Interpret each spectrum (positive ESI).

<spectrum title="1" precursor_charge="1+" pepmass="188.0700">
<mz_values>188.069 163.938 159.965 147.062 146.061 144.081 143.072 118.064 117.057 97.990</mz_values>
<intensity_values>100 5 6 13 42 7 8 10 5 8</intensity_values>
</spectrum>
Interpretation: Ion formula C11H10NO2+; adduct and structure open. (p = 0.99). RT 2.1 min.
Peaks:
- 117.057: C8H7N+•
- 118.064: C8H8N+ (C3H2O2 lost)
- 143.072: C10H9N+•
- 144.081: C10H10N+ (CO2 lost)
- 146.061: C9H8NO+ (C2H2O lost)
- 188.069: precursor

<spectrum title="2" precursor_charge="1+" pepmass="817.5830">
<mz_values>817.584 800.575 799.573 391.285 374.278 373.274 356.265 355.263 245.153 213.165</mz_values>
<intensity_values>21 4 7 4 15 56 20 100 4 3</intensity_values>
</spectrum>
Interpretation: Ion formula C48H81O10+; adduct and structure open. Likely class: Steroids and steroid derivatives. (p = 1.00). RT 4.8 min.
Peaks:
- 245.153: C16H21O2+
- 355.263: C24H35O2+
- 373.274: C24H37O3+
- 799.573: C48H79O9+ (H2O lost)
- 817.584: precursor

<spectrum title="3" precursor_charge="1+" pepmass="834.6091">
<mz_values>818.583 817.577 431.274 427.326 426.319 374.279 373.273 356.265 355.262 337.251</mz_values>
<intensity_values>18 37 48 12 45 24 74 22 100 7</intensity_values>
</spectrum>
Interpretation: Ion formula C48H84NO10+; adduct and structure open. Likely class: Steroids and steroid derivatives. (p = 0.97). RT 4.8 min.
Peaks:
- 337.251: C24H33O+
- 355.262: C24H35O2+
- 373.273: C24H37O3+
- 374.279: C24H38O3+•
- 426.319: C24H44NO5+
- 431.274: C33H35+
- 817.577: C48H81O10+ (NH3 lost)

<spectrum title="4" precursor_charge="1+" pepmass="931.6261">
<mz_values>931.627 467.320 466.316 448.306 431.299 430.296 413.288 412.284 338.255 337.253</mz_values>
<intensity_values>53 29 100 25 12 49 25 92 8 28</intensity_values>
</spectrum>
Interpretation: Ion formula C52H87N2O12+; adduct and structure open. Likely class: Steroids and steroid derivatives. (p = 1.00). RT 4.4 min.
Peaks:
- 337.253: C24H33O+
- 412.284: C26H38NO3+
- 430.296: C26H40NO4+
- 448.306: C26H42NO5+
- 466.316: C26H44NO6+
- 931.627: precursor

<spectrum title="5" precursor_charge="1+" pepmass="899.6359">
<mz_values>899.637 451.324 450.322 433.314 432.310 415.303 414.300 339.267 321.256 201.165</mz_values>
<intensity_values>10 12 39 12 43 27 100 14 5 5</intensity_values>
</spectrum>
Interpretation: Ion formula C52H87N2O10+; adduct and structure open. (p = 1.00). RT 4.9 min.
Peaks:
- 321.256: C24H33+
- 339.267: C24H35O+
- 414.300: C26H40NO3+
- 432.310: C26H42NO4+
- 450.322: C26H44NO5+
- 899.637: precursor

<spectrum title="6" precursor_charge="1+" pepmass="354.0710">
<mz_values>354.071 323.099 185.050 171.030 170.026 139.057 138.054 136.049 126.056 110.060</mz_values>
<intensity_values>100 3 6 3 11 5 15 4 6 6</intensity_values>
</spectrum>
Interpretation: [M+H]+ of C15H13F2N3O3S. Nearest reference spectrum 4'-O-Demethyl pantoprazole sulfide, COc1c(CSc2nc3ccc(OC(F)F)cc3[nH]2)[nH]ccc1=O; the fit is partial, so an isomer is as likely. RT 3.6 min.
Peaks:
- 110.060: C6H8NO+
- 126.056: C3H9FNO3+
- 138.054: C7H8NO2+
- 170.026: C7H8NO2S+
- 185.050: C11H6FN2+
- 354.071: precursor

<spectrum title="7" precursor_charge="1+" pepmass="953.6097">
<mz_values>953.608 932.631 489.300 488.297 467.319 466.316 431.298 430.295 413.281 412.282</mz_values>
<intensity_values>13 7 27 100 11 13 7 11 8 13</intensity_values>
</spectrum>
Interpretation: Ion formula C52H86N2NaO12+; adduct and structure open. Likely class: Steroids and steroid derivatives. (p = 1.00). RT 4.4 min.
Peaks:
- 430.295: C26H40NO4+
- 466.316: C26H44NO6+
- 467.319: C23H47O9+
- 953.608: precursor

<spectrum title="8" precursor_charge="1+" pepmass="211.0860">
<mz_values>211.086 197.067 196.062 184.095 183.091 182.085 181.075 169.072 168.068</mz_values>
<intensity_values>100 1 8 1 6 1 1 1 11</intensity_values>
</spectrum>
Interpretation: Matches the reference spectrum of Pyocyanin. Formula C13H10N2O, ion [M+H]+, structure Cn1c2cccc(=O)c-2nc2ccccc21. Class: Organoheterocyclic compounds > Diazanaphthalenes. RT 2.2 min.
Peaks:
- 168.068: C11H8N2+•
- 181.075: C12H9N2+ (CH2O lost)
- 183.091: C12H11N2+ (CO lost)
- 196.062: C12H8N2O+•
- 211.086: precursor

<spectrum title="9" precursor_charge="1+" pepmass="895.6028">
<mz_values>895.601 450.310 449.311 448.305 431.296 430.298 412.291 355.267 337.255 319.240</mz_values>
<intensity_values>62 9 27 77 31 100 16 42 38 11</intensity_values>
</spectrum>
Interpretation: Ion formula C52H83N2O10+; adduct and structure open. Likely class: Steroids and steroid derivatives. (p = 0.93). RT 4.6 min.
Peaks:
- 319.240: C24H31+
- 412.291: C19H42NO8+
- 430.298: C29H38N2O+•
- 448.305: C26H42NO5+
- 895.601: precursor

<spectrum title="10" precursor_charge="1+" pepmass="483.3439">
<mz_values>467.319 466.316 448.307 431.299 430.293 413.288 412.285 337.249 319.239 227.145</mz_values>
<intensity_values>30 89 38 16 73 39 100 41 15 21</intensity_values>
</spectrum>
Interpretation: [M+NH4]+ of C26H43NO6: glycocholic acid, CC(CCC(=O)NCC(=O)O)C1CCC2C3C(O)CC4CC(O)CCC4(C)C3CC(O)C12C, or an isomer much like it. Likely class: Steroids and steroid derivatives. (p = 0.93). RT 4.4 min.
Chance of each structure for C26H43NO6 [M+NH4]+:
- 0.45 glycocholic acid, CC(CCC(=O)NCC(=O)O)C1CCC2C3C(O)CC4CC(O)CCC4(C)C3CC(O)C12C
- 0.07 CC(CCC(=O)NCC(=O)O)C1CCC2C3(O)CCC4CC(O)CCC4(C)C3CC(O)C12C
- 0.04 CC(CCC(=O)NCC(=O)O)C1CCC2C3CC(O)C4CC(O)CCC4(C)C3CC(O)C12C
- 0.44 none of these
Peaks:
- 319.239: C19H31N2O2+
- 337.249: C19H33N2O3+
- 412.285: C26H38NO3+ (H9NO3 lost)
- 430.293: C26H40NO4+ (2 H2O + NH3 lost)
- 448.307: C26H42NO5+ (H2O + NH3 lost)
- 466.316: C26H44NO6+ (NH3 lost)

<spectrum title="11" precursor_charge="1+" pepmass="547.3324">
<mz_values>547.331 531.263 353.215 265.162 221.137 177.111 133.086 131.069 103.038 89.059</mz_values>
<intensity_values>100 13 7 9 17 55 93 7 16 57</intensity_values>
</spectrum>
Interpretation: Ion formula C24H51O13+; adduct and structure open. Likely class: Organooxygen compounds. (p = 0.99). RT 3.1 min.
Peaks:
- 89.059: C4H9O2+
- 103.038: C4H7O3+
- 131.069: C6H11O3+
- 133.086: C6H13O3+
- 221.137: C10H21O5+
- 265.162: C12H25O6+
- 353.215: C16H33O8+
- 547.331: precursor

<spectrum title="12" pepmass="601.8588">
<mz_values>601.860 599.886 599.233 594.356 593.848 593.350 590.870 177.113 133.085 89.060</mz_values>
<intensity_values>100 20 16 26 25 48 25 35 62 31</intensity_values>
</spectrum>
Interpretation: No annotation. RT 3.7 min.

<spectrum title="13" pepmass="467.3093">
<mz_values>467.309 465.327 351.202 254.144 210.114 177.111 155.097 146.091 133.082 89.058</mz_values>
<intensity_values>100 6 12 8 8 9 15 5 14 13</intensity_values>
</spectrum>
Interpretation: Unassigned. RT 7.4 min.

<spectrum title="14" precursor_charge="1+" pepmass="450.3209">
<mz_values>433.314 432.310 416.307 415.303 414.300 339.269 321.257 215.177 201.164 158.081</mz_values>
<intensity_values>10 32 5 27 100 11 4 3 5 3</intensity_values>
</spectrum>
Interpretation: Level 2: Glycoursodeoxycholic acid | C26H43NO5 | [M+H]+ | CC(CCC(=O)NCC(=O)O)C1CCC2C3C(O)CC4CC(O)CCC4(C)C3CCC12C Could also be Glycohyodeoxycholic acid (CC(CCC(=O)NCC(=O)O)C1CCC2C3CC(O)C4CC(O)CCC4(C)C3CCC12C). (Lipids and lipid-like molecules / Steroids and steroid derivatives). RT 4.9 min.
Peaks:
- 158.081: C7H12NO3+
- 201.164: C15H21+
- 321.257: C24H33+
- 339.269: C24H35O+
- 414.300: C26H40NO3+ (2 H2O lost)
- 432.310: C26H42NO4+ (H2O lost)

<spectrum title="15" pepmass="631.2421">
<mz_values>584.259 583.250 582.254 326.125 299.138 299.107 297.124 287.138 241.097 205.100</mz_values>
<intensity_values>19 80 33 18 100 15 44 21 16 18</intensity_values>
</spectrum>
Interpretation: Unassigned. RT 4.9 min.

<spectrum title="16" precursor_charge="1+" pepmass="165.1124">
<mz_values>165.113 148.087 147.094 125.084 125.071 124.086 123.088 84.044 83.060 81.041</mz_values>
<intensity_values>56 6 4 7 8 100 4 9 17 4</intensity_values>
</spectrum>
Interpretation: Ion formula C8H13N4+; adduct and structure open. (p = 1.00). RT 9.8 min.
Peaks:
- 83.060: C4H7N2+ (C4H6N2 lost)
- 124.086: C6H10N3+ (C2H3N lost)
- 148.087: C8H10N3+ (NH3 lost)
- 165.113: precursor

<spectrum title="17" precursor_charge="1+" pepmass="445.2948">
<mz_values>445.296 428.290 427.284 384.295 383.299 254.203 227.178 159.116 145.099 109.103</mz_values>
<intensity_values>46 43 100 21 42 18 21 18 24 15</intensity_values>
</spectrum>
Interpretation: Ion formula C27H41O5+; adduct and structure open. (p = 0.93). RT 4.8 min.
Peaks:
- 159.116: C12H15+
- 254.203: C19H26+•
- 427.284: C27H39O4+ (H2O lost)
- 428.290: C27H40O4+•
- 445.296: precursor

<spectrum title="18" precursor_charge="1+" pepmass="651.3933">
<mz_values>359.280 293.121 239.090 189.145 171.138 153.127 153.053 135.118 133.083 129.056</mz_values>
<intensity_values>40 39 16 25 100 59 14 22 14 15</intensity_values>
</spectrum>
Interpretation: Ion C32H59O13+, likely [M+H]+ of C32H58O13; structure open. (p = 0.95). RT 6.0 min.
Chance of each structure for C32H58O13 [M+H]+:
- 0.18 Rha-Rha-C10-C10, CCCCCCCC(CC(=O)O)OC(=O)CC(CCCCCCC)OC1OC(C)C(O)C(O)C1OC1OC(C)C(O)C(O)C1O
- 0.07 CCCCCCCC(CC(=O)O)OC(=O)CC(CCCCCCC)OC1OC(C)C(O)C(OC2OC(C)C(O)C(O)C2O)C1O
- 0.75 none of these
Peaks:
- 153.127: C10H17O+
- 171.138: C10H19O2+
- 239.090: C12H15O5+
- 293.121: C12H21O8+
- 359.280: C20H39O5+

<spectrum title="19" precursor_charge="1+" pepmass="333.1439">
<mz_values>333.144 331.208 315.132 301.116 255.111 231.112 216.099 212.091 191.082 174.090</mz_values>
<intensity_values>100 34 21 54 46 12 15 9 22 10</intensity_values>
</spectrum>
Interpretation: Ion C17H21N2O5+, likely [M+H]+ of C17H20N2O5; structure open. (p = 0.90). RT 3.5 min.
Peaks:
- 174.090: C11H12NO+
- 191.082: C10H11N2O2+
- 212.091: C10H14NO4+
- 231.112: C13H15N2O2+
- 255.111: C15H15N2O2+ (C2H6O3 lost)
- 301.116: C16H17N2O4+ (CH4O lost)
- 315.132: C17H19N2O4+ (H2O lost)
- 333.144: precursor

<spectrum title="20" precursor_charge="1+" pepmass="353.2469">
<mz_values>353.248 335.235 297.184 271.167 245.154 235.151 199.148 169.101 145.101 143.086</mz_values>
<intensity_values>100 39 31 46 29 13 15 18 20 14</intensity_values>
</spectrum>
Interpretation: Ion formula C24H33O2+; adduct and structure open. May be an in-source fragment. (p = 0.98). RT 4.5 min.
Peaks:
- 143.086: C11H11+
- 145.101: C11H13+
- 169.101: C13H13+
- 199.148: C15H19+
- 245.154: C16H21O2+
- 271.167: C18H23O2+ (C6H10 lost)
- 297.184: C20H25O2+ (C4H8 lost)
- 335.235: C24H31O+ (H2O lost)
- 353.248: precursor

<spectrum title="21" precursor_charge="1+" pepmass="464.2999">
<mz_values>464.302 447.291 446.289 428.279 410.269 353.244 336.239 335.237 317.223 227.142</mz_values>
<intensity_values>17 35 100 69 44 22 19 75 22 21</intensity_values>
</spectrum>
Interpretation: Ion C26H42NO6+, likely [M+H]+ of C26H41NO6; structure open. Likely class: Steroids and steroid derivatives. (p = 0.95). RT 4.1 min.
Chance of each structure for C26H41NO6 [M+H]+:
- 0.44 7-oxo-glycodeoxycholate, CC(CCC(=O)NCC(=O)O)C1CCC2C3C(=O)CC4CC(O)CCC4(C)C3CC(O)C12C
- 0.56 none of these
Peaks:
- 227.142: C16H19O+
- 335.237: C24H31O+
- 410.269: C26H36NO3+ (3 H2O lost)
- 428.279: C26H38NO4+ (2 H2O lost)
- 446.289: C26H40NO5+ (H2O lost)
- 464.302: precursor

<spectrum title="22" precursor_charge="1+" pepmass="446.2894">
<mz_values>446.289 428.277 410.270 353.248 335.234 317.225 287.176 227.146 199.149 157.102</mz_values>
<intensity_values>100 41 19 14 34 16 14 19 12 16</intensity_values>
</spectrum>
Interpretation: Ion formula C26H40NO5+; adduct and structure open. Likely class: Steroids and steroid derivatives. (p = 0.91). RT 4.1 min.
Chance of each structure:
- 0.20 7-oxo-glycodeoxycholate, CC(CCC(=O)NCC(=O)O)C1CCC2C3C(=O)CC4CC(O)CCC4(C)C3CC(O)C12C as [M+H-H2O]+
- 0.03 CC(CCC(=O)NCC(=O)O)C1CCC2C3C(O)CC4=CC(=O)CCC4(C)C3CCC12C as [M+H]+
- 0.77 none of these
Peaks:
- 157.102: C12H13+
- 317.225: C24H29+
- 335.234: C24H31O+
- 353.248: C24H33O2+ (C2H7NO3 lost)
- 410.270: C26H36NO3+ (2 H2O lost)
- 428.277: C26H38NO4+ (H2O lost)
- 446.289: precursor

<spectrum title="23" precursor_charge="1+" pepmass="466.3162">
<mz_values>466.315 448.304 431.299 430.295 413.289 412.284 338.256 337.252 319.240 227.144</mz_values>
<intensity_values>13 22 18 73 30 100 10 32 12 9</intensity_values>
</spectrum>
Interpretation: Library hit: glycocholic acid; C26H43NO6; [M+H]+; CC(CCC(=O)NCC(=O)O)C1CCC2C3C(O)CC4CC(O)CCC4(C)C3CC(O)C12C. Class: Lipids and lipid-like molecules > Steroids and steroid derivatives. RT 4.4 min.
Peaks:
- 319.240: C24H31+
- 337.252: C24H33O+
- 412.284: C26H38NO3+ (3 H2O lost)
- 430.295: C26H40NO4+ (2 H2O lost)
- 448.304: C26H42NO5+ (H2O lost)
- 466.315: precursor

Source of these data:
Species: Homo sapiens
Instrument: maXis impact HD
Preparation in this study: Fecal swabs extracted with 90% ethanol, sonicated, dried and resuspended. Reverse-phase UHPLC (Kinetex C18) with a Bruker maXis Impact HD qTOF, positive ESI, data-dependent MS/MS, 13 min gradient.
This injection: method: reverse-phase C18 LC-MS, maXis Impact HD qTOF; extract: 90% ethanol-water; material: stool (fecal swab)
Dataset: American Gut Phase 1 - Metabolomics
Repository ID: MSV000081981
